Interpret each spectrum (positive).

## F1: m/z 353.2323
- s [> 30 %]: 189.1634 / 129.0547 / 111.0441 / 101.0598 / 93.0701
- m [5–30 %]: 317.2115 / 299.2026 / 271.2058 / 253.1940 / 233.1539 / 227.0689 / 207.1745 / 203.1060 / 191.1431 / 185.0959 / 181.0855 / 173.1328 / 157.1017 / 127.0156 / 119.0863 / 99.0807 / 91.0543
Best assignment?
Best ion formula, uncertain: C20H33O5+. Confidence 0.69. Retention 3.9 min.
Peaks:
- m/z 91.0543 C7H7+
- m/z 93.0701 C7H9+
- m/z 99.0807 C6H11O+
- m/z 101.0598 C5H9O2+
- m/z 111.0441 C6H7O2+
- m/z 119.0863 C9H11+
- m/z 129.0547 C6H9O3+
- m/z 157.1017 C12H13+
- m/z 173.1328 C13H17+
- m/z 181.0855 C10H13O3+
- m/z 185.0959 C13H13O+
- m/z 189.1634 C14H21+
- m/z 191.1431 C13H19O+
- m/z 207.1745 C14H23O+
- m/z 233.1539 C15H21O2+
- m/z 253.1940 C19H25+
- m/z 271.2058 C19H27O+ loss of CH6O4
- m/z 317.2115 C20H29O3+ loss of 2 H2O

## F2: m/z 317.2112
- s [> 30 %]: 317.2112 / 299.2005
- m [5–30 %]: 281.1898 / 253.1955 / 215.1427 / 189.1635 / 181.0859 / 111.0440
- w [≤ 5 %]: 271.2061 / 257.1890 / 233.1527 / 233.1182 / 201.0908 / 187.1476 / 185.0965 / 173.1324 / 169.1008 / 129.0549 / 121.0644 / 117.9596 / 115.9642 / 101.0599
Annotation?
The ion is C20H29O3+. Confidence 1.00. Retention 4.0 min.
Peaks:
- m/z 101.0599 C5H9O2+
- m/z 111.0440 C6H7O2+
- m/z 121.0644 C8H9O+
- m/z 129.0549 C6H9O3+
- m/z 169.1008 C13H13+
- m/z 173.1324 C13H17+
- m/z 181.0859 C10H13O3+
- m/z 185.0965 C13H13O+
- m/z 187.1476 C14H19+
- m/z 189.1635 C14H21+
- m/z 201.0908 C13H13O2+
- m/z 215.1427 C15H19O+
- m/z 233.1182 C14H17O3+ loss of C6H12
- m/z 233.1527 C15H21O2+ loss of C5H8O
- m/z 253.1955 C19H25+ loss of CH2O2 + H2O
- m/z 257.1890 C18H25O+ loss of C2H4O2
- m/z 271.2061 C19H27O+ loss of CH2O2
- m/z 281.1898 C20H25O+ loss of 2 H2O
- m/z 299.2005 C20H27O2+ loss of H2O
- m/z 317.2112 C20H29O3+ (precursor)

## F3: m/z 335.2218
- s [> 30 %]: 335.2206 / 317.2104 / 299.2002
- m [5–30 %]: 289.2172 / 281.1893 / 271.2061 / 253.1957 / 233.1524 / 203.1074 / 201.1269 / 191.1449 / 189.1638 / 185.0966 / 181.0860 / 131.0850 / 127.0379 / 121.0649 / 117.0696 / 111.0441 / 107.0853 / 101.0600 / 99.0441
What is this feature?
The ion is C20H31O4+. Confidence 1.00. Retention 4.1 min.
Peaks:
- m/z 99.0441 C5H7O2+
- m/z 101.0600 C5H9O2+
- m/z 107.0853 C8H11+
- m/z 111.0441 C6H7O2+
- m/z 117.0696 C9H9+
- m/z 121.0649 C8H9O+
- m/z 131.0850 C10H11+
- m/z 181.0860 C10H13O3+
- m/z 189.1638 C14H21+
- m/z 201.1269 C14H17O+
- m/z 203.1074 C13H15O2+
- m/z 253.1957 C19H25+ loss of CH6O4
- m/z 271.2061 C19H27O+ loss of CH2O2 + H2O
- m/z 281.1893 C20H25O+ loss of 3 H2O
- m/z 289.2172 C19H29O2+ loss of CH2O2
- m/z 299.2002 C20H27O2+ loss of 2 H2O
- m/z 317.2104 C20H29O3+ loss of H2O
- m/z 335.2206 C20H31O4+ (precursor)

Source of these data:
Organism or sample type: Mus musculus
MS platform: LTQ Orbitrap Velos Pro
Preparation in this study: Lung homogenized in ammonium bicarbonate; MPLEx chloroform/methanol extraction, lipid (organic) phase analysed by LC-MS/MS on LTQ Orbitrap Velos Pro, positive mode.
Material: lung
Method: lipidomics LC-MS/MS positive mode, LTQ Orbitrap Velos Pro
Time: 4 days
Data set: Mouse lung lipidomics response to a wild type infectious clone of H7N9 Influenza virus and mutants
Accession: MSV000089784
